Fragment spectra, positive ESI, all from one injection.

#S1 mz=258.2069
86.0965,80.32 [C5H12N+ (C9H16O3 lost)] 87.1037,5.35 127.1121,25.93 [C8H15O+ (C6H13NO2 lost)] 132.1020,100.00 [C6H14NO2+ (C8H14O lost)] 133.1062,5.43 184.0189,2.47
198.1274,2.14 202.0976,2.88 212.1712,2.39 212.1981,6.17 213.2013,2.06 216.0755,2.06
240.1797,2.22 252.0772,2.88
Ion C14H28NO3+, likely [M+H]+ of C14H27NO3; structure open. Retention 231 s.
Candidates for C14H27NO3 [M+H]+, with the chance of each: Leu-C8:0, CCCCCCCC(=O)NC(CC(C)C)C(=O)O 0.14 | 3-methyl-2-(octanoylamino)pentanoic acid, CCCCCCCC(=O)NC(C(=O)O)C(C)CC (in silico) 0.06 | not listed 0.80

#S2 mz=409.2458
83.0606,21.68 [C4H7N2+] 84.0462,3.00 84.0808,2.79 86.0968,8.04 [C5H12N+] 96.0674,2.12 110.0710,2.04
110.0969,2.62 112.1115,2.27 116.0709,2.53 120.0799,3.55 129.1020,2.50 139.1233,100.00 [C8H15N2+]
140.1271,7.74 147.0769,3.05 153.1033,14.27 [C8H13N2O+] 167.1186,47.44 [C9H15N2O+] 168.1220,3.19 169.1333,8.37 [C9H17N2O+]
181.0997,4.14 195.1136,96.58 [C10H15N2O2+] 196.1163,8.64 197.1279,9.83 [C10H17N2O2+] 212.1309,2.26 215.1403,33.37 [C10H19N2O3+ (C10H14N2O2 lost)]
216.1298,4.46 217.1224,3.29 227.1036,2.11 243.1357,2.13 244.1312,8.86 292.1693,2.39
298.1775,11.48 [C14H24N3O4+ (C6H9NO lost)] 359.1959,2.72 368.1574,2.02
Ion C20H33N4O5+, likely [M+H]+ of C20H32N4O5; structure open. Retention 145 s.
Candidates for C20H32N4O5 [M+H]+, with the chance of each: CC(C)C(NC(=O)C1CCCN1C(=O)C1CCCN1C(=O)C1CCCN1)C(=O)O (in silico) 0.07 | CC(C)C(NC(=O)C1CCCN1C(=O)C1CCCN1)C(=O)N1CCCC1C(=O)O (in silico) 0.05 | not listed 0.88

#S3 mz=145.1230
81.0330,6.90 83.0472,5.13 84.9594,22.09 85.0407,5.52 86.0611,4.73 87.0345,4.34
89.0599,58.79 98.0598,4.34 100.0496,3.95 100.0756,4.73 101.0531,3.35 102.0639,4.14
102.9695,8.48 103.0761,28.00 [C5H11O2+ (C3H6 lost)] 106.9865,3.55 109.1012,3.95 [C8H13+ (2 H2O lost)] 110.0085,3.35 110.1014,5.52
115.9982,4.73 117.0942,5.92 118.0416,5.72 118.0606,2.96 121.0373,6.12 121.0884,4.73
121.9660,7.69 122.0193,8.09 124.0102,3.75 125.0900,4.34 126.0304,3.55 126.1412,3.35
127.0366,5.13 127.1107,5.13 133.0485,3.95 133.9594,2.76 145.1232,100.00 [C8H17O2+ precursor]
Ion C8H17O2+, likely [M+H]+ of C8H16O2; structure open. Retention 214 s.
Candidates for C8H16O2 [M+H]+, with the chance of each: octanoate, CCCCCCCC(=O)O 0.46 | Methyl heptanoate, CCCCCCC(=O)OC 0.12 | Isobutyl butyrate, CCCC(=O)OCC(C)C 0.06 | not listed 0.36

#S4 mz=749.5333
95.0889,4.23 97.0996,4.81 135.0553,2.57 138.1352,2.07 140.0635,2.16 149.1318,2.24
173.0175,2.32 246.9836,3.07 247.2540,2.24 266.2616,3.48 313.2694,2.82 314.2741,5.55
340.2895,2.98 416.7125,2.07 468.2719,3.81 577.5172,100.00 [C37H69O4+ (C3H9O6P lost)] 578.5242,49.10 579.5270,9.53
604.5436,20.23 [C39H72O4+•] 604.6107,2.07 605.5464,18.91 606.5526,6.55 607.5426,2.40
Ion C40H78O10P+, likely [M+H]+ of C40H77O10P; structure open. Retention 422 s.

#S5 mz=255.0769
128.0369,1.83 128.0521,3.88 154.0655,22.53 [C11H8N+ (C3H3NO3 lost)] 155.0650,4.79 179.0600,1.83 [C12H7N2+ (C2H4O3 lost)] 180.0721,2.89
181.0767,58.40 [C12H9N2+ (C2H2O3 lost)] 182.0781,8.78 208.1311,1.76 209.0723,25.78 [C13H9N2O+ (CH2O2 lost)] 210.0714,4.57 212.1062,2.08
227.0822,80.81 [C13H11N2O2+ (CO lost)] 228.0873,13.06 237.0664,14.31 [C14H9N2O2+ (H2O lost)] 238.0594,2.74 255.0765,100.00 [C14H11N2O3+ precursor]
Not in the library, but it fragments like 11-Hydroxycanthin-6-one (O=c1cccc2c1c1cc[nH]c3ccc(=O)n2c31) offset by +18.0106 = +H2O. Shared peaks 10, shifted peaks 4. That gives C14H11N2O3+. The formula is firmer than the structure. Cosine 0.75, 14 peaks. Retention 190 s.

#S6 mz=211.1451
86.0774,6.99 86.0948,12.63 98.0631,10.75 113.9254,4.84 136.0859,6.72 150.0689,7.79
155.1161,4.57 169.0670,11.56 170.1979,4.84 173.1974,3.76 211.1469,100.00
Not annotated. Retention 424 s.

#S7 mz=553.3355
86.0960,4.43 [C5H12N+] 87.0558,2.81 [C3H7N2O+] 125.0708,3.36 [C6H9N2O+] 126.0557,1.08 139.0869,1.17 167.0820,8.22 [C8H11N2O2+]
183.1505,6.12 [C10H19N2O+] 184.1093,5.76 195.0767,4.00 [C9H11N2O3+] 211.1445,8.69 [C11H19N2O2+] 212.1040,13.64 [C9H14N3O3+] 212.1469,1.17
213.1056,1.31 229.1560,35.89 [C11H21N2O3+] 230.1137,2.21 [C9H16N3O4+] 230.1577,4.11 239.1394,5.98 [C12H19N2O3+] 240.1425,1.11
244.1293,1.14 245.1142,1.49 264.1349,1.66 [C13H18N3O3+] 267.1349,2.51 308.1607,2.26 [C15H22N3O4+] 309.1465,9.35 [C15H21N2O5+]
310.1477,1.65 325.1878,17.14 [C15H25N4O4+] 326.1762,5.49 327.1747,1.25 343.1987,9.83 [C15H27N4O5+] 344.1985,1.16
422.2404,1.32 423.2269,1.63 440.2515,15.48 [C20H34N5O6+ (C6H11NO lost)] 441.2532,3.51 536.3113,3.02 [C26H42N5O7+ (NH3 lost)] 553.3354,100.00 [C26H45N6O7+ precursor]
Ion C26H45N6O7+, likely [M+H]+ of C26H44N6O7; structure open. Retention 150 s.

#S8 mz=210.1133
80.0491,42.80 [C5H6N+ (C6H10O3 lost)] 86.0959,17.35 [C5H12N+ (C6H4O3 lost)] 94.0648,7.75 [C6H8N+ (C5H8O3 lost)] 98.0569,19.56 108.0246,8.49 108.0436,25.10 [C6H6NO+ (C5H10O2 lost)]
114.0906,14.76 [C6H12NO+ (C5H4O2 lost)] 116.1173,5.91 122.0879,11.07 131.0334,9.59 135.0781,6.64 136.1111,62.35 [C9H14N+ (C2H2O3 lost)]
140.0503,6.27 [C10H6N+ (CH10O3 lost)] 143.0578,10.33 144.9992,7.01 146.0943,8.12 147.0950,8.49 150.1036,7.01
154.0714,19.19 154.1128,10.33 155.1584,10.33 164.1060,73.78 [C10H14NO+ (CH2O2 lost)] 167.0723,16.60 169.0815,20.30
180.0672,7.38 182.1181,100.00 [C10H16NO2+ (CO lost)] 183.1252,10.70 183.1457,11.07 192.1034,7.01 194.1212,6.27
Composition C11H16NO3+; not identified further. Retention 190 s.
Candidates for C11H15NO3 [M+H]+, with the chance of each: 2-(2-formylpyrrol-1-yl)-4-methylpentanoic acid, CC(C)CC(C(=O)O)n1cccc1C=O 0.37 | 2-(2-formylpyrrol-1-yl)-3-methylpentanoic acid, CCC(C)C(C(=O)O)n1cccc1C=O 0.04 | not listed 0.59

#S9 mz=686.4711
96.0883,3.32 97.0994,3.01 110.0941,3.09 [C5H13NNa+] 120.9661,39.75 123.1151,4.17 138.9714,3.47
140.0529,2.62 145.9962,4.79 151.1498,2.47 164.0085,70.61 [C2H8NNaO4P+] 165.0069,2.93 177.0048,2.55
182.0222,2.47 195.0028,3.24 [C3H9NaO6P+] 196.8557,3.24 206.1448,2.47 210.0502,2.78 211.2048,4.17 [C14H27O+]
215.1463,2.31 231.1336,2.93 239.2362,5.40 [C16H31O+] 241.8129,2.31 387.1908,4.79 [C17H33NaO6P+] 415.2075,3.39
433.2228,2.70 486.7856,2.55 523.4701,8.64 524.4745,6.25 545.4567,12.96 [C33H62NaO4+ (C2H8NO4P lost)] 546.4528,2.47
549.4901,36.65 550.4812,3.39 550.5104,3.24 643.4313,25.32 [C33H65NaO8P+ (C2H5N lost)] 644.4244,8.49 [C32H64NNaO8P+ (C3H6 lost)] 686.4711,100.00 [C35H70NNaO8P+ precursor]
Ion C35H70NNaO8P+, likely [M+Na]+ of C35H70NO8P; structure open. Retention 596 s.

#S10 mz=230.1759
84.0445,2.60 86.0958,60.11 [C5H12N+ (C7H12O3 lost)] 99.0810,15.50 [C6H11O+ (C6H13NO2 lost)] 118.0857,3.76 125.0344,2.53 132.1022,100.00 [C6H14NO2+ (C6H10O lost)]
133.1024,3.76 135.1087,2.19 161.1388,2.66 181.0962,14.69 184.1714,9.01 198.7806,2.19
199.8572,2.46 228.2722,2.46 230.1767,2.60 [C12H24NO3+ precursor]
Ion C12H24NO3+, likely [M+H]+ of C12H23NO3; structure open. Class: Carboxylic acids and derivatives. Retention 194 s.

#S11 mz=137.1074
109.0756,12.72 [C6H9N2+ (C2H4 lost)] 121.0668,6.07 133.9753,5.20 137.1071,100.00 [C8H13N2+ precursor]
Ion C8H13N2+, likely [M+H]+ of C8H12N2; structure open. Retention 535 s.
Candidates for C8H12N2 [M+H]+, with the chance of each: 2-ethyl-3,5-dimethylpyrazine, CCc1ncc(C)nc1C 0.35 | not listed 0.65

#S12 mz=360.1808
86.0956,10.28 [C5H12N+] 103.0372,30.40 115.0547,11.30 [C9H7+] 128.0632,11.30 141.0691,14.69 [C11H9+] 153.0692,12.43 [C12H9+]
154.0669,9.61 155.0701,15.48 [C8H11O3+] 156.0797,30.62 167.0726,28.03 [C12H9N+•] 168.0811,39.67 [C12H10N+ (C8H16O5 lost)] 169.0894,16.49 [C12H11N+•]
170.0939,16.49 180.0804,13.22 [C13H10N+ (C7H16O5 lost)] 181.0863,17.97 [C10H13O3+ (C10H13NO2 lost)] 182.0952,10.17 185.0899,12.77 186.0952,7.79
194.0965,8.47 [C14H12N+ (C6H14O5 lost)] 209.0788,7.91 214.0860,15.03 [C13H12NO2+ (C7H14O3 lost)] 224.1428,10.28 [C16H18N+ (C4H8O5 lost)] 244.1317,13.78 254.1554,21.58 [C17H20NO+ (C3H6O4 lost)]
258.1473,26.32 [C16H20NO2+ (C4H6O3 lost)] 259.1526,9.83 270.1480,100.00 [C17H20NO2+ (C3H6O3 lost)] 282.1518,49.05 296.1640,30.74 [C19H22NO2+ (CH2O2 + H2O lost)] 300.1600,99.41 [C18H22NO3+ (C2H4O2 lost)]
301.1638,13.67 314.1759,19.21 [C19H24NO3+ (CH2O2 lost)] 324.1563,20.45 342.1690,28.59 [C20H24NO4+ (H2O lost)] 358.1671,15.82 360.1822,93.55 [C20H26NO5+ precursor]
Ion C20H26NO5+, likely [M+H]+ of C20H25NO5; structure open. Retention 192 s.

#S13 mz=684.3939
86.0964,13.31 [C5H12N+] 133.0611,2.23 185.1660,2.02 213.0883,4.43 215.1399,22.91 [C10H19N2O3+] 216.1433,2.66
230.1146,100.00 231.1171,12.29 243.1349,38.31 244.1379,4.78 329.1835,8.87 342.2036,2.36
356.2194,36.11 357.2218,6.73 427.2920,8.38 455.2878,35.33 456.2911,8.48 684.3937,20.74 [C31H54N7O10+ precursor]
Ion C31H54N7O10+, likely [M+H]+ of C31H53N7O10; structure open. Retention 150 s.

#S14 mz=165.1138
84.9605,19.76 94.9433,5.69 107.0614,5.09 [C6H7N2+ (C2H6N2 lost)] 118.9694,10.78 119.9749,8.39 120.0606,7.48
120.0818,8.08 121.0739,6.29 123.0721,5.69 123.0929,14.37 124.0871,100.00 [C6H10N3+ (C2H3N lost)] 125.0710,14.67
126.0531,6.59 126.0659,5.69 130.9385,7.18 133.9771,5.39 145.8992,6.29 148.0859,36.52
154.0179,8.98 160.9549,8.08 161.1120,5.39 165.1121,61.08 [C8H13N4+ precursor]
Composition C8H13N4+; not identified further. Retention 603 s.

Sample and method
Species: Escherichia coli
Acquired on: maXis 4G
Preparation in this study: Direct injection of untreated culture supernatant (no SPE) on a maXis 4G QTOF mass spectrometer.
Setting: American Gut bloom isolates
Method: direct injection, maXis 4G
Extract: untreated, no SPE
Material: culture supernatant
Title: AMG Bloom Attack untreated supernatant
Tags: bloom, bacteria, cultures
Repository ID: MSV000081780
